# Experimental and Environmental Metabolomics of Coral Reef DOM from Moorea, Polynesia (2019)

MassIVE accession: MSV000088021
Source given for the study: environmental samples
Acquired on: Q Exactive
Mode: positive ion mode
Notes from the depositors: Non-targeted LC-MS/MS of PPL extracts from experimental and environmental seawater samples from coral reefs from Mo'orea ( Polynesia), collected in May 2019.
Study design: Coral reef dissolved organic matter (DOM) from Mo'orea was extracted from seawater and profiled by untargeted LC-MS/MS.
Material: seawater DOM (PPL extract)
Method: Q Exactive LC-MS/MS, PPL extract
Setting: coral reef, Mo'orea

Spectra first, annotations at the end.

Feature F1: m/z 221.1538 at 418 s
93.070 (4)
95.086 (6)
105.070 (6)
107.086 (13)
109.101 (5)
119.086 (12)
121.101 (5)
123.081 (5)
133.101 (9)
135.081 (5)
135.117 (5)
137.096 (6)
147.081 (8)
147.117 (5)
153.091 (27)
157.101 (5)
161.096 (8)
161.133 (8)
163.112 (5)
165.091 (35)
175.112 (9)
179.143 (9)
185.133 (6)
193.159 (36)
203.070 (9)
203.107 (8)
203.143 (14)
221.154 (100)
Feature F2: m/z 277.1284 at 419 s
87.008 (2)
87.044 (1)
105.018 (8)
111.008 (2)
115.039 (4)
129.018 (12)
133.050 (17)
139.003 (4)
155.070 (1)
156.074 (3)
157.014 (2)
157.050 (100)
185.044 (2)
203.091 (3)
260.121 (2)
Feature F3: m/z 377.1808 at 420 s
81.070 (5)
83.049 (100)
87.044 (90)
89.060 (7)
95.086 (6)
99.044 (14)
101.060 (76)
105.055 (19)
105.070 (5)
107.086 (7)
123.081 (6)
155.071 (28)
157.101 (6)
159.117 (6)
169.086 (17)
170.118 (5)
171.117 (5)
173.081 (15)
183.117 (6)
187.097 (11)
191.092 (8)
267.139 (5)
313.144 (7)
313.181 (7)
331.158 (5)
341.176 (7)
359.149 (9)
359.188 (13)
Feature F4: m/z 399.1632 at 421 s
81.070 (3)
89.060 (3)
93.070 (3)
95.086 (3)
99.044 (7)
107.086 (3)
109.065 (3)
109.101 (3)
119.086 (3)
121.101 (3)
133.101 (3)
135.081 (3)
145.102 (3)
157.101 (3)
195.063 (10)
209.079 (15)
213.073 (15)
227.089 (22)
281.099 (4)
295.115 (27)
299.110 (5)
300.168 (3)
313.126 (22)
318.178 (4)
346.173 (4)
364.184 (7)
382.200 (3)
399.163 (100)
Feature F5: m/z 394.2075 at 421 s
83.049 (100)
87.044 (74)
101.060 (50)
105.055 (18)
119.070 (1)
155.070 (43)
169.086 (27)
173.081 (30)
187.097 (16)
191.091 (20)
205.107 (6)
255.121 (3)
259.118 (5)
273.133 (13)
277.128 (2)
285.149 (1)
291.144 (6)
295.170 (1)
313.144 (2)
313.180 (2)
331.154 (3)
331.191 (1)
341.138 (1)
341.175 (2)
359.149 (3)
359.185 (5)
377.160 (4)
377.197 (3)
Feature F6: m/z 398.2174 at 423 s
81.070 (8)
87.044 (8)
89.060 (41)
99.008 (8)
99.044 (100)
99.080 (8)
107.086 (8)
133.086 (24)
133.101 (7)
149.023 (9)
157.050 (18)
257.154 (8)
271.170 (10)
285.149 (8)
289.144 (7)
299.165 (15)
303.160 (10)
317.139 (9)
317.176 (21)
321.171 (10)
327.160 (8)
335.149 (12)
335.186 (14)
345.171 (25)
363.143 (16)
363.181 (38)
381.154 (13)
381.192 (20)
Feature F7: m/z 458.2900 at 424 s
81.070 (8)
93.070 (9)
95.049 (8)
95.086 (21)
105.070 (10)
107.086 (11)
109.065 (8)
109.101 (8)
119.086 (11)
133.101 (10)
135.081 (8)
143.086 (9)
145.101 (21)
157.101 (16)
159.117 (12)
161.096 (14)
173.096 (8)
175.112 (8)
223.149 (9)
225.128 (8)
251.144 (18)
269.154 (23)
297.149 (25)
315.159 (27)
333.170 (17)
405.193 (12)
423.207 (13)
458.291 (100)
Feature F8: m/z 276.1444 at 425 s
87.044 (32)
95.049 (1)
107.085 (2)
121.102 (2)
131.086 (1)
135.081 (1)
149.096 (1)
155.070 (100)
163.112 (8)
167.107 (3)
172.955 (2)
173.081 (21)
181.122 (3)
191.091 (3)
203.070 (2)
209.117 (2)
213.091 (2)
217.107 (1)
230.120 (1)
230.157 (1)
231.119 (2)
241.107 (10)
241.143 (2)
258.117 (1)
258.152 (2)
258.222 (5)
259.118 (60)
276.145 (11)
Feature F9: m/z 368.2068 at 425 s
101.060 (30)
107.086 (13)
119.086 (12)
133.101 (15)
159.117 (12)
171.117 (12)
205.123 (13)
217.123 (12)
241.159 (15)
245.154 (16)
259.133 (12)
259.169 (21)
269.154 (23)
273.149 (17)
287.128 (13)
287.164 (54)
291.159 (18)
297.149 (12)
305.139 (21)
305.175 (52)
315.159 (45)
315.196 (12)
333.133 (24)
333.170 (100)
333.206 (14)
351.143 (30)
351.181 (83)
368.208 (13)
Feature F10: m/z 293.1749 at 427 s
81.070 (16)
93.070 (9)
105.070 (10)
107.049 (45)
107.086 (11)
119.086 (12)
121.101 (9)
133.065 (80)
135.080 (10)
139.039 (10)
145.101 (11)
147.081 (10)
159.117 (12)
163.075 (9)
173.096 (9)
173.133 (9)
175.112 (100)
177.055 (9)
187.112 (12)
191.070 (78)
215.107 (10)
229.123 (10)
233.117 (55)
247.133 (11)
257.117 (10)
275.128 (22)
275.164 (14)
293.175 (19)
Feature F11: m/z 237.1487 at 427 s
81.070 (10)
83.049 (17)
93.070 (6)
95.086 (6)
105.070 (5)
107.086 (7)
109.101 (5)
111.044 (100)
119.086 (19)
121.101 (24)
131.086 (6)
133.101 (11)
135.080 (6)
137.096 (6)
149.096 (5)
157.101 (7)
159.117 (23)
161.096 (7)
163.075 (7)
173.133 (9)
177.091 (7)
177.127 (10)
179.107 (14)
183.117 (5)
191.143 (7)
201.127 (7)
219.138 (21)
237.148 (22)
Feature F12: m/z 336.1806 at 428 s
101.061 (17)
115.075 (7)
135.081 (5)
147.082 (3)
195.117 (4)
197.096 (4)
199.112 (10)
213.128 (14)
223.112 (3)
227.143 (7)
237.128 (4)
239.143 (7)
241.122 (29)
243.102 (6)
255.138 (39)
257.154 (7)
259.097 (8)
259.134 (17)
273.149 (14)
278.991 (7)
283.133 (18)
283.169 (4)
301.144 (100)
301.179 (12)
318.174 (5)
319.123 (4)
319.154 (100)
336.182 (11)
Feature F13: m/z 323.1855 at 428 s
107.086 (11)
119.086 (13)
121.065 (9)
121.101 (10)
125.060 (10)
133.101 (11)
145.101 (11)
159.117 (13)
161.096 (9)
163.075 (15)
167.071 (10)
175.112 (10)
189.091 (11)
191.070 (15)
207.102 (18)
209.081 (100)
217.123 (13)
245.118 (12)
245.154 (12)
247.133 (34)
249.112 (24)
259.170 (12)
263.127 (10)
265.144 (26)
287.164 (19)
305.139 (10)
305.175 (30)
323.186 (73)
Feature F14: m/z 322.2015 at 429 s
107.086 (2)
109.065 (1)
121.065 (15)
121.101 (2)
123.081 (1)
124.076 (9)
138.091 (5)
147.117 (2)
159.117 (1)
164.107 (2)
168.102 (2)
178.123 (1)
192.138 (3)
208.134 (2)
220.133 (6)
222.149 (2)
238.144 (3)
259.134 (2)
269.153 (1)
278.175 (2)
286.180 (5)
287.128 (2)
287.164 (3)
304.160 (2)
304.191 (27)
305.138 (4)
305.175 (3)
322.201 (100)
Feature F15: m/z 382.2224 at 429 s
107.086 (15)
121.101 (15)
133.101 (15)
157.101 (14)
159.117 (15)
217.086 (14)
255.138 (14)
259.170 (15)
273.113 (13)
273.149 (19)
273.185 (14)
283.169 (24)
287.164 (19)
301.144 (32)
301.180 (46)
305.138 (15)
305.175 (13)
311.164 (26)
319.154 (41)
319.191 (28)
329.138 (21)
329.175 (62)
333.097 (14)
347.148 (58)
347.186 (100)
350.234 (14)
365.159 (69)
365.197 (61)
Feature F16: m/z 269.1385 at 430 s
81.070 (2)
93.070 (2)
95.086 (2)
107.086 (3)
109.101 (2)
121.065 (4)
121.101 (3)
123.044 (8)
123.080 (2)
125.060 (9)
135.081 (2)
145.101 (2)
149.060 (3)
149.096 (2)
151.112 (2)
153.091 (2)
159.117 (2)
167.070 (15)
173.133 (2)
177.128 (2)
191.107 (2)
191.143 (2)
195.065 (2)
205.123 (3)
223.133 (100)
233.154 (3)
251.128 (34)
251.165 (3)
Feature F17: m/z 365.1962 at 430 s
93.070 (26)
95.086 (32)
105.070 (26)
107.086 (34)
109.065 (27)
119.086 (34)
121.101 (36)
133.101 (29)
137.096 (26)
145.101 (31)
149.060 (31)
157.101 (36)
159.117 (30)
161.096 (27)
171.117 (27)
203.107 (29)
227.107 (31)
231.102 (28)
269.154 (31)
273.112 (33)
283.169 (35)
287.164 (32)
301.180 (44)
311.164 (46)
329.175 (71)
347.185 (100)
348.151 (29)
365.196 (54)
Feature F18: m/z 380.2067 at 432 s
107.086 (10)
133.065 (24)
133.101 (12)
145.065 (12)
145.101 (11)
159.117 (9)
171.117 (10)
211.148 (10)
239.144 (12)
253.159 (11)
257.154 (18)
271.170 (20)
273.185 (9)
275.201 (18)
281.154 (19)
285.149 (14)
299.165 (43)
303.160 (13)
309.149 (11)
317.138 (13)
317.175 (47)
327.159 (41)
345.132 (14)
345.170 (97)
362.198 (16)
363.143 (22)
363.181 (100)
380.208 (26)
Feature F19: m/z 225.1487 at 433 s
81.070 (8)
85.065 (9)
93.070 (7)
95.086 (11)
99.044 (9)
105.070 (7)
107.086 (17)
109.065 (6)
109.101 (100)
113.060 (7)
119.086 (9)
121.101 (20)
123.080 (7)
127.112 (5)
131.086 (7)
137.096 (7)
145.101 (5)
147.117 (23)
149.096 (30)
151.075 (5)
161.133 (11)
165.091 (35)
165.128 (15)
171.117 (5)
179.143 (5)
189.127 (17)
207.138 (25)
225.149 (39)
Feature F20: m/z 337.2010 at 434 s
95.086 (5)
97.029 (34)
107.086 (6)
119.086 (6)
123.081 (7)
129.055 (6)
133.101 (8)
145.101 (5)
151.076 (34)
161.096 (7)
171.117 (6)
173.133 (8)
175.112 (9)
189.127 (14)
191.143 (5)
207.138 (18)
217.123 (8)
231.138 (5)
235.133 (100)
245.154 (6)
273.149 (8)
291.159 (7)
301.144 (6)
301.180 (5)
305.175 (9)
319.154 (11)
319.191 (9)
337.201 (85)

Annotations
F1 (221.1538): C14H21O2+; most likely C14H20O2 as [M+H]+. No structure assigned.
F2 (277.1284): Fragments: 157.050 C7H9O4+, 133.050 C5H9O4+, 129.018 C5H5O4+. Putatively Triethyl citrate (C12H20O7, [M+H]+): CCOC(=O)CC(O)(CC(=O)OCC)C(=O)OCC. Belongs to Carboxylic acids and derivatives.
F3 (377.1808): Fragments: 101.060 C5H9O2+, 87.044 C4H7O2+, 83.049 C5H7O+. C17H29O9+; most likely C17H28O9 as [M+H]+. No structure assigned. Class: Carboxylic acids and derivatives.
F4 (399.1632): C17H28NaO9+; most likely C17H28O9 as [M+Na]+. No structure assigned. Class: Carboxylic acids and derivatives.
Possible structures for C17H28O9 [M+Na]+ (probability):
  COC(=O)CC(C)OC(=O)CC(C)OC(=O)CC(C)OC(=O)CC(C)O (in silico) 10%
  something else 90%
F5 (394.2075): C17H32NO9+; most likely C17H28O9 as [M+NH4]+. No structure assigned. Class: Carboxylic acids and derivatives.
Possible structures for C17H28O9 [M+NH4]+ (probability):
  CCC(O)CC(=O)OC(C)CC(=O)OC(C)CC(=O)OC(C)CC(=O)O (in silico) 9%
  COC(=O)CC(C)OC(=O)CC(C)OC(=O)CC(C)OC(=O)CC(C)O (in silico) 3%
  something else 88%
F6 (398.2174): C20H32NO7+; most likely C20H28O7 as [M+NH4]+. No structure assigned.
F7 (458.2900): Fragments: 315.159 C19H23O4+, 297.149 C19H21O3+, 269.154 C18H21O2+, 95.086 C7H11+. The ion is C27H40NO5+.
F8 (276.1444): The ion is C12H22NO6+.
F9 (368.2068): C19H30NO6+; most likely C19H26O6 as [M+NH4]+. No structure assigned.
F10 (293.1749): The ion is C17H25O4+.
F11 (237.1487): Assigned ions: 219.138 C14H19O2+, 179.107 C11H15O2+, 159.117 C12H15+, 121.101 C9H13+, 119.086 C9H11+, 111.044 C6H7O2+. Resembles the [M+H]+ spectrum of 7-methylidene-10-oxo-4-propan-2-ylundec-5-enoic acid (C=C(C=CC(CCC(=O)O)C(C)C)CCC(C)=O, m/z 253.1798); the precursor differs by -CH4. So [M+H]+ of C14H20O3. The formula is firmer than the structure.
F12 (336.1806): C18H26NO5+; most likely C18H22O5 as [M+NH4]+. No structure assigned.
F13 (323.1855): Main product ions: 305.175 C18H25O4+, 247.133 C15H19O3+, 209.081 C11H13O4+. The ion is C18H27O5+.
F14 (322.2015): Peaks explained: 304.191 C18H26NO3+, 124.076 C7H10NO+, 121.065 C8H9O+. The ion is C18H28NO4+.
F15 (382.2224): Peaks explained: 365.197 C20H29O6+, 347.186 C20H27O5+, 329.175 C20H25O4+, 301.180 C19H25O3+. C20H32NO6+; most likely C20H28O6 as [M+NH4]+. No structure assigned.
F16 (269.1385): Assigned ions: 251.128 C14H19O4+, 223.133 C13H19O3+, 167.070 C9H11O3+, 125.060 C7H9O2+. C14H21O5+; most likely C14H20O5 as [M+H]+. No structure assigned.
F17 (365.1962): Peaks explained: 347.185 C20H27O5+, 329.175 C20H25O4+, 311.164 C20H23O3+. The ion is C20H29O6+.
F18 (380.2067): The ion is C20H30NO6+.
F19 (225.1487): Fragments: 165.091 C10H13O2+, 109.101 C8H13+. C13H21O3+; most likely C13H20O3 as [M+H]+. No structure assigned.
F20 (337.2010): Main product ions: 235.133 C14H19O3+, 151.076 C9H11O2+, 97.029 C5H5O2+. The ion is C19H29O5+.
